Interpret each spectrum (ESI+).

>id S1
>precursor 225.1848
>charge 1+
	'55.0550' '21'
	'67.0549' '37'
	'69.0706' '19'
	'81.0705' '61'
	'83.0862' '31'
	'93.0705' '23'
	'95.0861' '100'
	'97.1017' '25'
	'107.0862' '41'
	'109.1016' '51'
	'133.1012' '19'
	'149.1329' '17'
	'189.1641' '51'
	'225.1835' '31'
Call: Composition C14H25O2+; not identified further. Confidence 1.00. tR 5.6 min.

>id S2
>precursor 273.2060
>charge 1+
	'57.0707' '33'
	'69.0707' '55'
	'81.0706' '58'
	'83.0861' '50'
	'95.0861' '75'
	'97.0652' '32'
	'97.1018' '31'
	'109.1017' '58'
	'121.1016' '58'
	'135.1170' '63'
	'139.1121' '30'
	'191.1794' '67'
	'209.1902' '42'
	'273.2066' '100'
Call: C15H29O4+; most likely C15H28O4 as [M+H]+. No structure assigned. Class: Fatty Acyls. Confidence 0.99. tR 5.6 min.
Candidates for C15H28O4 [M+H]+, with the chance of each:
46% Pentadecanedioic acid, O=C(O)CCCCCCCCCCCCCC(=O)O
54% something else

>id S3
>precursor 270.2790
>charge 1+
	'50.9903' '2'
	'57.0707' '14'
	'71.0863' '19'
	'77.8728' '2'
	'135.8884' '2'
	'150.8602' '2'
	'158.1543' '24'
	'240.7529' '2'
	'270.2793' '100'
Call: C17H36NO+; most likely C17H35NO as [M+H]+. No structure assigned. Confidence 0.97. tR 7.9 min.
Candidates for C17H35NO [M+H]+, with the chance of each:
28% N,N-bis(2-ethylhexyl)formamide, CCCCC(CC)CN(C=O)CC(CC)CCCC
6% N,N-dioctylformamide, CCCCCCCCN(C=O)CCCCCCCC
4% N-octylnonanamide, CCCCCCCCNC(=O)CCCCCCCC
62% something else

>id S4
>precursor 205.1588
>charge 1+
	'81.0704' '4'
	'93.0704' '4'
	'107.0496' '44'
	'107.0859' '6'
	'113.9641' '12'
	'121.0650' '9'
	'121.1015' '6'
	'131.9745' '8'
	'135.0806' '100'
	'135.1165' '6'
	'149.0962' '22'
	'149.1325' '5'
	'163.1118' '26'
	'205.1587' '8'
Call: Composition C14H21O+; not identified further. Confidence 1.00. tR 5.8 min.

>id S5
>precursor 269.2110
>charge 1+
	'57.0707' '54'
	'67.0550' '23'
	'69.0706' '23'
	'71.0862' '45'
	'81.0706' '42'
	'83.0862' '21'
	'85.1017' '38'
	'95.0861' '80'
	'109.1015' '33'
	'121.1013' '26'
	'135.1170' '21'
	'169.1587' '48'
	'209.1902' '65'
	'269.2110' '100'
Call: Composition C16H29O3+; not identified further. Confidence 1.00. tR 6.0 min.

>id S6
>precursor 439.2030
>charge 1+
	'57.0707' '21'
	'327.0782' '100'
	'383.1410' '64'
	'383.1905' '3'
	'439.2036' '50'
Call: C26H32O4P+; most likely C26H31O4P as [M+H]+. No structure assigned. Confidence 0.98. tR 10.6 min.
Candidates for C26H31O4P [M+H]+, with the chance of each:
16% bis(4-tert-butylphenyl) phenyl phosphate, CC(C)(C)c1ccc(OP(=O)(Oc2ccccc2)Oc2ccc(C(C)(C)C)cc2)cc1
15% bis(2-tert-butylphenyl) phenyl phosphate, CC(C)(C)c1ccccc1OP(=O)(Oc1ccccc1)Oc1ccccc1C(C)(C)C
5% (2,4-ditert-butylphenyl) diphenyl phosphate, CC(C)(C)c1ccc(OP(=O)(Oc2ccccc2)Oc2ccccc2)c(C(C)(C)C)c1
3% bis(3-tert-butylphenyl) phenyl phosphate, CC(C)(C)c1cccc(OP(=O)(Oc2ccccc2)Oc2cccc(C(C)(C)C)c2)c1
61% something else

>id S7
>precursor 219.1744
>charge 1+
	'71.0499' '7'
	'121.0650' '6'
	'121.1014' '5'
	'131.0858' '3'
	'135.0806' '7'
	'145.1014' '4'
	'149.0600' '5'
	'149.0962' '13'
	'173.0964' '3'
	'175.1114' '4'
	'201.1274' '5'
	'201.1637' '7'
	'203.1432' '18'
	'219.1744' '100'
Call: Composition C15H23O+; not identified further. Confidence 0.99. tR 5.6 min.

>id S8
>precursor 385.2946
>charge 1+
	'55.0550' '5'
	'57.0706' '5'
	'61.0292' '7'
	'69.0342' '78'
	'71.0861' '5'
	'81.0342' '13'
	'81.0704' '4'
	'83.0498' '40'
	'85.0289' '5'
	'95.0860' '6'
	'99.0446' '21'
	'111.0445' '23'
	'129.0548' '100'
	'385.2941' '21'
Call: Composition C22H41O5+; not identified further. Class: Fatty Acyls. Confidence 1.00. tR 6.8 min.

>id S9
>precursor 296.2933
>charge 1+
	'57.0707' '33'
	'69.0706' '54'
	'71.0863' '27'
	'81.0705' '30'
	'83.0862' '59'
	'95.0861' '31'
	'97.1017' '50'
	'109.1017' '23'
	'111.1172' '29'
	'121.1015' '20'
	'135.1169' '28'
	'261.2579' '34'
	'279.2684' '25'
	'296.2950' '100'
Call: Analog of FA 22:1 amide; mass difference -42.0470, -C3H6. Formula C19H37NO, [M+H]+. Suggests C3H6 fewer (shorter chain). tR 9.1 min.

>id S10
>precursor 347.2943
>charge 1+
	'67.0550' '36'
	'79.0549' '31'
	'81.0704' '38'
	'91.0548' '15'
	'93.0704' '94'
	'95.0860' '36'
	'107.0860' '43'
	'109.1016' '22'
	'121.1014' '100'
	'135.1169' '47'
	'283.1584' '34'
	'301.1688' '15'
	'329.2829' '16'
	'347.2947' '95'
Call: Composition C23H39O2+; not identified further. Confidence 0.99. tR 6.8 min.

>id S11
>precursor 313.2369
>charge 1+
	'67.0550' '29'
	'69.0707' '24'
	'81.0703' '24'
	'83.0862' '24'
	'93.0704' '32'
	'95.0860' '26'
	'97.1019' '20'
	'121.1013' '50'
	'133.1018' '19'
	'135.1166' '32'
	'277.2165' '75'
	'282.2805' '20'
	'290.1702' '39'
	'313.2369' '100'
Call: Composition C18H33O4+; not identified further. Confidence 1.00. tR 6.3 min.

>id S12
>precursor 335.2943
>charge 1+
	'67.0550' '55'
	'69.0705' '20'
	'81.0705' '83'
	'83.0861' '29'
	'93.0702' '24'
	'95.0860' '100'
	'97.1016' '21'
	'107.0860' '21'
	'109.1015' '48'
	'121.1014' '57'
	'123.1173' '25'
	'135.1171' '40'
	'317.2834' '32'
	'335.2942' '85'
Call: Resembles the [M+H-H2O]+ spectrum of FA 18:1 (m/z 265.2526); the precursor differs by +C4H6O. Ion formula C22H39O2+. The scaffold is a hypothesis. tR 7.9 min.

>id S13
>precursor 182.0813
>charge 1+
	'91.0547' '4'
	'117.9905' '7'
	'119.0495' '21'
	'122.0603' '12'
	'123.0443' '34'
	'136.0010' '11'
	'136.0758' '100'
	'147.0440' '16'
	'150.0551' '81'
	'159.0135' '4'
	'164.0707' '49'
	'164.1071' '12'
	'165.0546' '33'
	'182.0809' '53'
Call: Composition C9H12NO3+; not identified further. Confidence 1.00. tR 0.5 min.

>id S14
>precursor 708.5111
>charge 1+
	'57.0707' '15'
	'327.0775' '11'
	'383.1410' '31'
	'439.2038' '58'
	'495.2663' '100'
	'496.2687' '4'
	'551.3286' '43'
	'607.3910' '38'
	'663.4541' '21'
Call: No confident match or formula. tR 10.5 min.

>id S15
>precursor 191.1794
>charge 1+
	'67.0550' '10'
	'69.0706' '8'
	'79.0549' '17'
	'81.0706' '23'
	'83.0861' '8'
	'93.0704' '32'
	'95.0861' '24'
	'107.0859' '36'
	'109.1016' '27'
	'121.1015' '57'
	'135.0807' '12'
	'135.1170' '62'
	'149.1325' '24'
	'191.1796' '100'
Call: Composition C14H23+; not identified further. Confidence 1.00. tR 5.6 min.

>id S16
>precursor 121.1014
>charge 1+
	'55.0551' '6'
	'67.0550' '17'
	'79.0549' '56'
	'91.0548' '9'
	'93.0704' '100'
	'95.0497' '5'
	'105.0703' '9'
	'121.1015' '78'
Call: Composition C9H13+; not identified further. Confidence 1.00. tR 3.7 min.
Candidates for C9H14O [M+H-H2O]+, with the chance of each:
6% cyclonona-2,6-dien-1-ol, OC1C=CCCC=CCC1
3% nona-3,5,7-trien-2-ol, CC=CC=CC=CC(C)O
91% something else

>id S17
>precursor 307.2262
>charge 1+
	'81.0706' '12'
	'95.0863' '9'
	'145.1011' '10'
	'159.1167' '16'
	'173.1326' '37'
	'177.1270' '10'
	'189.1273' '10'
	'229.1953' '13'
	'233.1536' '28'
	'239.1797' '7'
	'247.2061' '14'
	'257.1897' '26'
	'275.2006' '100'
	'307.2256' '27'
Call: Composition C19H31O3+; not identified further. Confidence 1.00. tR 7.0 min.
Candidates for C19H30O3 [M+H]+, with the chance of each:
8% CCC=CCC1=C(CCCCCCCC(=O)OC)CCC1=O (in silico)
5% CCCCC=CC1=C(CCCCCCC(=O)OC)C(=O)CC1
5% CCCC=CC1=C(CCCCCCCC(=O)OC)C(=O)CC1
82% something else

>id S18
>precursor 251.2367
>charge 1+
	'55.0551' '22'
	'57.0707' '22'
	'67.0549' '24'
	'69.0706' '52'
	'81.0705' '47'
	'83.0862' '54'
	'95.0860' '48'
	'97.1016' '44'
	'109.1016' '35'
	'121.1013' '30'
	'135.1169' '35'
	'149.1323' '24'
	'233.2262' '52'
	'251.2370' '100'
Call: Composition C17H31O+; not identified further. Confidence 1.00. tR 7.5 min.

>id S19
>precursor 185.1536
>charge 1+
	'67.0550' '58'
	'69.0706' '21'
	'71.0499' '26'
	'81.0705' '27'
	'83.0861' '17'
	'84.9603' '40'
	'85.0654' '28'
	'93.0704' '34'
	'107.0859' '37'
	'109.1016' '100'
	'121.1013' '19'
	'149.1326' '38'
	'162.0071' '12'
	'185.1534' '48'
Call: Composition C11H21O2+; not identified further. Confidence 1.00. tR 4.4 min.
Candidates, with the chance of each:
11% undecane-2,10-dione, CC(=O)CCCCCCCC(C)=O as [M+H]+
4% 4,6-dihydroxy-9-methyldecan-2-one, CC(=O)CC(O)CC(O)CCC(C)C as [M+H-H2O]+
85% something else

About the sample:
Organism or sample type: Homo sapiens
Mass spectrometer: Q Exactive
Sample: clinical group: Alzheimer's disease or chronic illness; material: cerebrospinal fluid; extract: methanol-water (4:1); method: C18 reverse phase, positive mode, Q Exactive
Title: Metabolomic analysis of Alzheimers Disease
